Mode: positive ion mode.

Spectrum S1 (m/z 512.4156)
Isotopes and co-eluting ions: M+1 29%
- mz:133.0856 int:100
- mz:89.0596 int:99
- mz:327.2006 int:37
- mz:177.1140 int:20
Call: Ion formula C26H58NO8+; adduct and structure open. Likely class: Organooxygen compounds. (p = 0.99). Elutes at 21.9 min. CE 30.
Peak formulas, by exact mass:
  89.0596 C4H9O2+
  133.0856 C6H13O3+
  177.1140 C11H15NO+•
  327.2006 C14H31O8+

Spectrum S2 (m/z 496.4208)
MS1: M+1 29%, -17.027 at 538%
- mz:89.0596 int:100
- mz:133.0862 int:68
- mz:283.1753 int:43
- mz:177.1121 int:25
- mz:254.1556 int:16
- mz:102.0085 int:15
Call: Ion C26H58NO7+, likely [M+NH4]+ of C26H54O7; structure open. Likely class: Organooxygen compounds. (p = 0.90). Elutes at 21.9 min. CE 30.
Peak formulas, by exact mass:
  283.1753 C12H27O7+
Ranked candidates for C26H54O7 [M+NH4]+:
  3,6,9,12,15,18-Hexaoxadotriacontan-1-ol, CCCCCCCCCCCCCCOCCOCCOCCOCCOCCOCCO: 30%
  CCCCCCCCCCCCC(C)OCCOCCOCCOCCOCCOCCO (in silico): 7%
  none of these: 63%

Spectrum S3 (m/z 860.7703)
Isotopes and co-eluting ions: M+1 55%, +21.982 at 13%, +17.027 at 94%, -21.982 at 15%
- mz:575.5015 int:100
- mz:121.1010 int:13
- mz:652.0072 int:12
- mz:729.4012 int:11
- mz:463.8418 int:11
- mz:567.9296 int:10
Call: triacylglycerol; TG 51:3; C54H98O6; [M+NH4]+. Sum composition; the individual chains are not resolved. Elutes at 21.9 min. CE 30.
Peak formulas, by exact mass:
  121.1010 C9H13+
  575.5015 C37H67O4+

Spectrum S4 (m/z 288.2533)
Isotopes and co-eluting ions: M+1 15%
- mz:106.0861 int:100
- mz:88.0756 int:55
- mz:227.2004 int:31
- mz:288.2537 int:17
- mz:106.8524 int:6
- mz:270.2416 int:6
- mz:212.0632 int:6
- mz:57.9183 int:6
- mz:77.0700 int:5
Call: [M+H]+ of C16H33NO3: Lauryl diethanolamide, CCCCCCCCCCCC(=O)N(CCO)CCO, or an isomer much like it. Likely class: Fatty Acyls. (p = 0.99). Elutes at 21.9 min. CE 30.
Peak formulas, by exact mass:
  88.0756 C4H10NO+
  106.0861 C4H12NO2+
  227.2004 C14H27O2+ (loss of C2H7NO)
  270.2416 C16H32NO2+ (loss of H2O)
  288.2537 precursor
Ranked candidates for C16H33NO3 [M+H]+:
  Lauryl diethanolamide, CCCCCCCCCCCC(=O)N(CCO)CCO: 16%
  none of these: 84%

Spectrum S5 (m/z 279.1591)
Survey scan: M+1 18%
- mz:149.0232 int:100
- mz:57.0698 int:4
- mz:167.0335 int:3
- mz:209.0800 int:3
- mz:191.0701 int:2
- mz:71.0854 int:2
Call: Ion formula C16H23O4+; adduct and structure open. (p = 1.00). Elutes at 21.9 min. CE 30.
Peak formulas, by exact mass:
  57.0698 C4H9+
  149.0232 C8H5O3+

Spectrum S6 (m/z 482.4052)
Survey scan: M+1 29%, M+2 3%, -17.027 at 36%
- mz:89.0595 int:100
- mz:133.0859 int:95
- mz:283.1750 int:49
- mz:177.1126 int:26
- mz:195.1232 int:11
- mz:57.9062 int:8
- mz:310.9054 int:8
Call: Ion C25H56NO7+, likely [M+NH4]+ of C25H52O7; structure open. Likely class: Organooxygen compounds. (p = 0.93). Elutes at 21.9 min. CE 30.
Peak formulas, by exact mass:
  195.1232 C8H19O5+
  283.1750 C12H27O7+
Ranked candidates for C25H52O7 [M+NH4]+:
  CCCCCCCCCCCCCOCCOCCOCCOCCOCCOCCO: 28%
  CCCCCCCCCCCC(C)OCCOCCOCCOCCOCCOCCO (in silico): 6%
  none of these: 66%

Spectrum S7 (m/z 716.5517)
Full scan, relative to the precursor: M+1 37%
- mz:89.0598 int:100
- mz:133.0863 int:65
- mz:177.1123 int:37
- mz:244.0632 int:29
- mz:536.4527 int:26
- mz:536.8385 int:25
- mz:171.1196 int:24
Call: Ion formula C36H78NO12+; adduct and structure open. Likely class: Organooxygen compounds. (p = 0.94). Elutes at 21.9 min. CE 30.
Peak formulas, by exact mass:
  89.0598 C4H9O2+
  133.0863 C6H13O3+
  177.1123 C8H17O4+
  536.4527 C29H62NO7+

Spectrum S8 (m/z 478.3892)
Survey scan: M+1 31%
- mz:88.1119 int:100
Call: Ion formula C29H52NO4+; adduct and structure open. (p = 0.93). Elutes at 21.9 min. CE 30.
Peak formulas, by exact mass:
  88.1119 C5H14N+

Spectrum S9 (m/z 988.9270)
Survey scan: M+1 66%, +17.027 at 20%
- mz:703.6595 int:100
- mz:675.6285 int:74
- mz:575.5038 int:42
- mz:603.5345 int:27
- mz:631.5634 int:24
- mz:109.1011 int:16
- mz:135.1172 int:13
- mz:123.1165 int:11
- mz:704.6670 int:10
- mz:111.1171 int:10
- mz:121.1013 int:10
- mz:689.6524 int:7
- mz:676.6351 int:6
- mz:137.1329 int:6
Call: Lipid: TG 60:2 (C63H118O6, [M+NH4]+). Elutes at 21.9 min. CE 30.
Peak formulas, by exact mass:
  109.1011 C8H13+
  111.1171 C8H15+
  121.1013 C9H13+
  123.1165 C9H15+
  135.1172 C10H15+
  137.1329 C10H17+
  575.5038 C37H67O4+
  603.5345 C39H71O4+
  631.5634 C41H75O4+
  675.6285 C44H83O4+
  703.6595 C46H87O4+

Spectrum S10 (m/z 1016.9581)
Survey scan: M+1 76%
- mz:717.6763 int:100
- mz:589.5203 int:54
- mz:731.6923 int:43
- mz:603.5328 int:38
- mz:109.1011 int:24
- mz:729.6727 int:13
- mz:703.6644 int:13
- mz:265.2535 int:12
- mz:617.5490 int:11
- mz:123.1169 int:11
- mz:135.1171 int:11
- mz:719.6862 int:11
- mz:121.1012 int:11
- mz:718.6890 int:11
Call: [M+NH4]+ of TG 62:2, C65H122O6 (rule-based lipid annotation). Only the total of carbons and double bonds is known. Elutes at 21.9 min. CE 30.
Peak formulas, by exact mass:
  109.1011 C8H13+
  121.1012 C9H13+
  123.1169 C9H15+
  135.1171 C10H15+
  603.5328 C39H71O4+
  617.5490 C40H73O4+
  717.6763 C47H89O4+
  729.6727 C48H89O4+

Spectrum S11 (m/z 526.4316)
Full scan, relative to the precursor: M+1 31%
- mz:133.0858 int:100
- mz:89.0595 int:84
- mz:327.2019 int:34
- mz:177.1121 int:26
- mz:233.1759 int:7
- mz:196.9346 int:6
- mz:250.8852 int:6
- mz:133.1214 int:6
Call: Ion C27H60NO8+, likely [M+NH4]+ of C27H56O8; structure open. Likely class: Organooxygen compounds. (p = 0.97). Elutes at 21.9 min. CE 30.
Peak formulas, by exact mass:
  133.1214 C7H17O2+
Ranked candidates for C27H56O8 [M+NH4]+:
  CCCCCCCCCCCCCOCCOCCOCCOCCOCCOCCOCCO: 19%
  CCCCCCCCCCCC(C)OCCOCCOCCOCCOCCOCCOCCO (in silico): 10%
  none of these: 71%

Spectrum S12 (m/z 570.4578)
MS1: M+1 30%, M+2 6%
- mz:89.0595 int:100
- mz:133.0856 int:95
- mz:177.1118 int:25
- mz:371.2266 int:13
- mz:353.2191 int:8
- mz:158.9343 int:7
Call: Ion C29H64NO9+, likely [M+NH4]+ of C29H60O9; structure open. Likely class: Organooxygen compounds. (p = 0.95). Elutes at 21.9 min. CE 30.
Peak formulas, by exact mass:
  89.0595 C4H9O2+
  133.0856 C6H13O3+
  177.1118 C8H17O4+
  371.2266 C16H35O9+
Ranked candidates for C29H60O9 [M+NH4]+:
  CCCCCCCCCCCC(C)OCCOCCOCCOCCOCCOCCOCCOCCO: 26%
  CCCCCCCCCCCCCOCCOCCOCCOCCOCCOCCOCCOCCO: 14%
  CCCCCCCCCCC(CC)OCCOCCOCCOCCOCCOCCOCCOCCO (in silico): 4%
  CCCCCCC(CCCCCC)OCCOCCOCCOCCOCCOCCOCCOCCO (in silico): 3%
  none of these: 53%

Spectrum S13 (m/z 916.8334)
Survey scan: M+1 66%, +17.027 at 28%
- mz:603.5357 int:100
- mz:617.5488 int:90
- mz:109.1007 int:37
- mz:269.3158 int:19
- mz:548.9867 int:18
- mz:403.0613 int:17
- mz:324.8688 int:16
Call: Level 3: TG 55:3 | C58H106O6 | [M+NH4]+. Sum composition; the individual chains are not resolved. Elutes at 21.9 min. CE 30.
Peak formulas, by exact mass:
  109.1007 C8H13+
  617.5488 C40H73O4+

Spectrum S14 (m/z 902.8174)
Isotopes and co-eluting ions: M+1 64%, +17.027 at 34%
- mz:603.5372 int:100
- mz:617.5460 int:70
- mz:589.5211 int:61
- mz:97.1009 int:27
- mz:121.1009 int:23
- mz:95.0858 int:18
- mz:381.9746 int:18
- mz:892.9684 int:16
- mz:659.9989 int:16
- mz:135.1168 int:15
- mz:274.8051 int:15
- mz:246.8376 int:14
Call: [M+NH4]+ of TG 54:3, C57H104O6 (rule-based lipid annotation). Only the total of carbons and double bonds is known. Elutes at 22.0 min. CE 30.
Peak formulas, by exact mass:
  95.0858 C7H11+
  97.1009 C7H13+
  121.1009 C9H13+
  135.1168 C10H15+

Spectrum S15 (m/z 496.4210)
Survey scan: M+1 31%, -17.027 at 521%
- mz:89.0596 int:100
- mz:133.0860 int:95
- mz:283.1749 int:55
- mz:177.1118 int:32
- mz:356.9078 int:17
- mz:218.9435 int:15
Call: Ion C26H58NO7+, likely [M+NH4]+ of C26H54O7; structure open. Likely class: Organooxygen compounds. (p = 0.90). Elutes at 22.0 min. CE 30.
Peak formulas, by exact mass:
  283.1749 C12H27O7+
Ranked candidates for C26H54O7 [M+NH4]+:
  3,6,9,12,15,18-Hexaoxadotriacontan-1-ol, CCCCCCCCCCCCCCOCCOCCOCCOCCOCCOCCO: 30%
  CCCCCCCCCCCCC(C)OCCOCCOCCOCCOCCOCCO (in silico): 7%
  none of these: 63%

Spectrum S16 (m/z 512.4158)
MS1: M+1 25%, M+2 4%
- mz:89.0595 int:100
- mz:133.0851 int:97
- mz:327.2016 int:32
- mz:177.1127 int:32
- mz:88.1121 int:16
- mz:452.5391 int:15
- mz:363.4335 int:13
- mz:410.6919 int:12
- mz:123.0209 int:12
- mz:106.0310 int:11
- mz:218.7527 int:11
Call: Ion C26H58NO8+, likely [M+NH4]+ of C26H54O8; structure open. (p = 0.93). Elutes at 22.0 min. CE 30.
Peak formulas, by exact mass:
  89.0595 C4H9O2+
  133.0851 C6H13O3+
  177.1127 C8H17O4+
  327.2016 C14H31O8+
Ranked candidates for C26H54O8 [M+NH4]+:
  Dodecylheptaglycol, CCCCCCCCCCCCOCCOCCOCCOCCOCCOCCOCCO: 30%
  CCCCCCCCCCC(C)OCCOCCOCCOCCOCCOCCOCCO (in silico): 5%
  none of these: 65%

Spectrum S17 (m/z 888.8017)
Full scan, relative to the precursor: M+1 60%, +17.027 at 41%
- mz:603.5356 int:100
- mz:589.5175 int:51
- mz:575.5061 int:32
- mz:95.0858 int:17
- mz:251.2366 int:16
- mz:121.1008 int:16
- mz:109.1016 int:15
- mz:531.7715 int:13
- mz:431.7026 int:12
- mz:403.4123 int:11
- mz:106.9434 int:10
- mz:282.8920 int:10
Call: Level 3: TG 53:3 | C56H102O6 | [M+NH4]+. Only the total of carbons and double bonds is known. Elutes at 22.0 min. CE 30.
Peak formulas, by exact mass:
  95.0858 C7H11+
  109.1016 C8H13+
  121.1008 C9H13+
  251.2366 C17H31O+
  589.5175 C38H69O4+

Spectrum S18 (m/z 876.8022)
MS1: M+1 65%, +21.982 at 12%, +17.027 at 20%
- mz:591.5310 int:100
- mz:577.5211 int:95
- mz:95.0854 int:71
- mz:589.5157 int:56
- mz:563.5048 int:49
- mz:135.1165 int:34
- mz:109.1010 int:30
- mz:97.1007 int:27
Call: [M+NH4]+ of TG 52:2, C55H102O6 (rule-based lipid annotation). Elutes at 22.0 min. CE 30.
Peak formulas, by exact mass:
  95.0854 C7H11+
  97.1007 C7H13+
  109.1010 C8H13+
  135.1165 C10H15+

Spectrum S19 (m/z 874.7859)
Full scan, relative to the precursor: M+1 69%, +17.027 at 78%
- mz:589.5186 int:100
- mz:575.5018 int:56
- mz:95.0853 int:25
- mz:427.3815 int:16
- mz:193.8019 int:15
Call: [M+NH4]+ of TG 52:3, C55H100O6 (rule-based lipid annotation). Elutes at 22.0 min. CE 30.
Peak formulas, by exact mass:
  95.0853 C7H11+
  575.5018 C37H67O4+
  589.5186 C38H69O4+

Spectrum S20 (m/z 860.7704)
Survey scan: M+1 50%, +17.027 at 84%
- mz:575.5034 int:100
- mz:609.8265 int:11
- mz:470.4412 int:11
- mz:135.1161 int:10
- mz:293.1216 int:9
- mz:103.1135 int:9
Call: triacylglycerol; TG 51:3; C54H98O6; [M+NH4]+. Sum composition; the individual chains are not resolved. Elutes at 22.0 min. CE 30.
Peak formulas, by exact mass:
  135.1161 C10H15+
  575.5034 C37H67O4+

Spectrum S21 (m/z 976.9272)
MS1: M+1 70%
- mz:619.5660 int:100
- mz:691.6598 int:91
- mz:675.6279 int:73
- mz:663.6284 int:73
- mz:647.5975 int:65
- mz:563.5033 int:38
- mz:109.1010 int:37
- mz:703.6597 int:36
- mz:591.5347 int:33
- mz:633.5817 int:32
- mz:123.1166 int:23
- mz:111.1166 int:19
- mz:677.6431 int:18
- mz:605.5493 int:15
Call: triacylglycerol; TG 59:1; C62H118O6; [M+NH4]+. Only the total of carbons and double bonds is known. Elutes at 22.0 min. CE 30.
Peak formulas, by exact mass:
  109.1010 C8H13+
  111.1166 C8H15+
  123.1166 C9H15+
  563.5033 C36H67O4+
  591.5347 C38H71O4+
  605.5493 C39H73O4+
  619.5660 C40H75O4+
  633.5817 C41H77O4+
  647.5975 C42H79O4+
  663.6284 C43H83O4+
  675.6279 C44H83O4+
  677.6431 C44H85O4+
  691.6598 C45H87O4+
  703.6597 C46H87O4+

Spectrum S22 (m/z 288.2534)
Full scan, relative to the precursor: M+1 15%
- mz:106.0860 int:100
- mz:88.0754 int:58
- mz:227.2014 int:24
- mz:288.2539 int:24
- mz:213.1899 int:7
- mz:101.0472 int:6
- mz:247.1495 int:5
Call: [M+H]+ of C16H33NO3: Lauryl diethanolamide, CCCCCCCCCCCC(=O)N(CCO)CCO, or an isomer much like it. Likely class: Fatty Acyls. (p = 0.99). Elutes at 22.0 min. CE 30.
Peak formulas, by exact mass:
  88.0754 C4H10NO+
  106.0860 C4H12NO2+
  288.2539 precursor
Ranked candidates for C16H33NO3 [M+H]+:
  Lauryl diethanolamide, CCCCCCCCCCCC(=O)N(CCO)CCO: 16%
  none of these: 84%

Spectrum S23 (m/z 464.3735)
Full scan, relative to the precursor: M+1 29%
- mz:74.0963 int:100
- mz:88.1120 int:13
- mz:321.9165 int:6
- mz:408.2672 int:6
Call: Ion formula C28H50NO4+; adduct and structure open. (p = 0.92). Elutes at 22.0 min. CE 30.
Peak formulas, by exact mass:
  74.0963 C4H12N+
  88.1120 C5H14N+

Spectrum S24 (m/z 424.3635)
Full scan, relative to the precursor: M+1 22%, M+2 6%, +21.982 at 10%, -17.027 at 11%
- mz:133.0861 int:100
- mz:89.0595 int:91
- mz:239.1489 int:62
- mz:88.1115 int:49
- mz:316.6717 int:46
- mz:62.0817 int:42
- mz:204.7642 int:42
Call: Ion formula C22H50NO6+; adduct and structure open. (p = 1.00). Elutes at 22.0 min. CE 30.
Peak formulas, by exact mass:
  239.1489 C10H23O6+

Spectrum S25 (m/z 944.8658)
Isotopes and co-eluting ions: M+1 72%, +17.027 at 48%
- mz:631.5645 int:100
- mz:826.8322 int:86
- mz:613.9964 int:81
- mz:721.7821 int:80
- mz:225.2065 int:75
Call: Lipid: TG 57:3 (C60H110O6, [M+NH4]+). Sum composition; the individual chains are not resolved. Elutes at 22.0 min. CE 30.
Peak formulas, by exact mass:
  631.5645 C41H75O4+

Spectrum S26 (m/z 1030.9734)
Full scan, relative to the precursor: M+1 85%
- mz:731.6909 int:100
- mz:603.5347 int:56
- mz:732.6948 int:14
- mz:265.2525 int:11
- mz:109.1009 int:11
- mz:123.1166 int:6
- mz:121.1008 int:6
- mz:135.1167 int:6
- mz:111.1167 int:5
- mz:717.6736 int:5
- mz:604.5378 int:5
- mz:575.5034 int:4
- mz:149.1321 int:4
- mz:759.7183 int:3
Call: Ion formula probably C66H128NO6+. Elutes at 22.0 min. CE 30.
Peak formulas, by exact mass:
  109.1009 C8H13+
  111.1167 C8H15+
  121.1008 C9H13+
  123.1166 C9H15+
  135.1167 C10H15+
  265.2525 C18H33O+
  575.5034 C37H67O4+
  603.5347 C39H71O4+
  717.6736 C47H89O4+
  731.6909 C48H91O4+

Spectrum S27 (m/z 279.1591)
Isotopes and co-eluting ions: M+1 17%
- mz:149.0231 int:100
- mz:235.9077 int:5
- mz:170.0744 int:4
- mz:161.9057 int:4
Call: Ion formula C16H23O4+; adduct and structure open. Likely class: Benzene and substituted derivatives. (p = 1.00). Elutes at 22.0 min. CE 30.
Peak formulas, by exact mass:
  149.0231 C8H5O3+
Ranked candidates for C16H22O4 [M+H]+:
  Dibutyl phthalate, CCCCOC(=O)c1ccccc1C(=O)OCCCC: 26%
  Diisobutyl phthalate, CC(C)COC(=O)c1ccccc1C(=O)OCC(C)C: 6%
  Octyl hydrogen phthalate, CCCCCCCCOC(=O)c1ccccc1C(=O)O: 5%
  none of these: 63%

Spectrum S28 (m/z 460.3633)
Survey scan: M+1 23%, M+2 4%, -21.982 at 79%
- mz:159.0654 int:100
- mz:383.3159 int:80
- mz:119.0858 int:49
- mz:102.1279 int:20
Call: Ion formula C25H50NO6+; adduct and structure open. Likely class: Glycerolipids. (p = 0.99). Elutes at 22.0 min. CE 30.
Peak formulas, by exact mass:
  119.0858 C9H11+
  159.0654 C7H11O4+
  383.3159 C23H43O4+ (loss of C2H7NO2)

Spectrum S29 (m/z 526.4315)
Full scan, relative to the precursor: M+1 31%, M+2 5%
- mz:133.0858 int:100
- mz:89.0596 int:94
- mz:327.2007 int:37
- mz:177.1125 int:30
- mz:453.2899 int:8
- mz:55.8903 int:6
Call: Ion C27H60NO8+, likely [M+NH4]+ of C27H56O8; structure open. (p = 0.98). Elutes at 22.0 min. CE 30.
Peak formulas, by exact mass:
  327.2007 C14H31O8+
Ranked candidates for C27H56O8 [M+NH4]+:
  CCCCCCCCCCCCCOCCOCCOCCOCCOCCOCCOCCO: 19%
  CCCCCCCCCCCC(C)OCCOCCOCCOCCOCCOCCOCCO (in silico): 10%
  none of these: 71%

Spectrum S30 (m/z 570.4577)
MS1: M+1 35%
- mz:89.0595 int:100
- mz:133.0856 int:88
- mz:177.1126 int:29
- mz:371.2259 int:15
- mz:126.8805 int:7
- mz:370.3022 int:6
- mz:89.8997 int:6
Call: Ion C29H64NO9+, likely [M+NH4]+ of C29H60O9; structure open. (p = 0.95). Elutes at 22.0 min. CE 30.
Peak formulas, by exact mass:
  89.0595 C4H9O2+
  133.0856 C6H13O3+
  177.1126 C8H17O4+
  371.2259 C16H35O9+
Ranked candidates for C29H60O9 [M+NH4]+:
  CCCCCCCCCCCC(C)OCCOCCOCCOCCOCCOCCOCCOCCO: 26%
  CCCCCCCCCCCCCOCCOCCOCCOCCOCCOCCOCCOCCO: 14%
  CCCCCCCCCCC(CC)OCCOCCOCCOCCOCCOCCOCCOCCO (in silico): 4%
  CCCCCCC(CCCCCC)OCCOCCOCCOCCOCCOCCOCCOCCO (in silico): 3%
  none of these: 53%

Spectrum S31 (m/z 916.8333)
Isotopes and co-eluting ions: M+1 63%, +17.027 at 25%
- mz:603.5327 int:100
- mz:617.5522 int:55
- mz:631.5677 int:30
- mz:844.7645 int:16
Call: Ion formula probably C58H110NO6+. Elutes at 22.0 min. CE 30.
Peak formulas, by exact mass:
  603.5327 C39H71O4+
  844.7645 C58H100O3+•

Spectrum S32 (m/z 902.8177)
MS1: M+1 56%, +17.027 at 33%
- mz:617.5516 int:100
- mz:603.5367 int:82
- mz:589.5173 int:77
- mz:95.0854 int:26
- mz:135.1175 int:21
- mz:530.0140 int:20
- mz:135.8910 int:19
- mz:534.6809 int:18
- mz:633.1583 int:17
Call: [M+NH4]+ of TG 54:3, C57H104O6 (rule-based lipid annotation). Elutes at 22.1 min. CE 30.
Peak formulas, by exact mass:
  95.0854 C7H11+
  135.1175 C10H15+
  589.5173 C38H69O4+

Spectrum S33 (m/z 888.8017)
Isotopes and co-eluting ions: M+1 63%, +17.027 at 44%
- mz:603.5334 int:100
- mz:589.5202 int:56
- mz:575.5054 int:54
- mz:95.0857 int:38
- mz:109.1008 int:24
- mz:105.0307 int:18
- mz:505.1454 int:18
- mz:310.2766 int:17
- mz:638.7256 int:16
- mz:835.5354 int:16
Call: Lipid: TG 53:3 (C56H102O6, [M+NH4]+). Sum composition; the individual chains are not resolved. Elutes at 22.1 min. CE 30.
Peak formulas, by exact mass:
  95.0857 C7H11+
  109.1008 C8H13+
  603.5334 C39H71O4+

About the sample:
Mass spectrometer: Thermo Orbitrap ID-X Tribrid
Method: positive mode lipidomics, C18
Run type: pooled QC
Sample: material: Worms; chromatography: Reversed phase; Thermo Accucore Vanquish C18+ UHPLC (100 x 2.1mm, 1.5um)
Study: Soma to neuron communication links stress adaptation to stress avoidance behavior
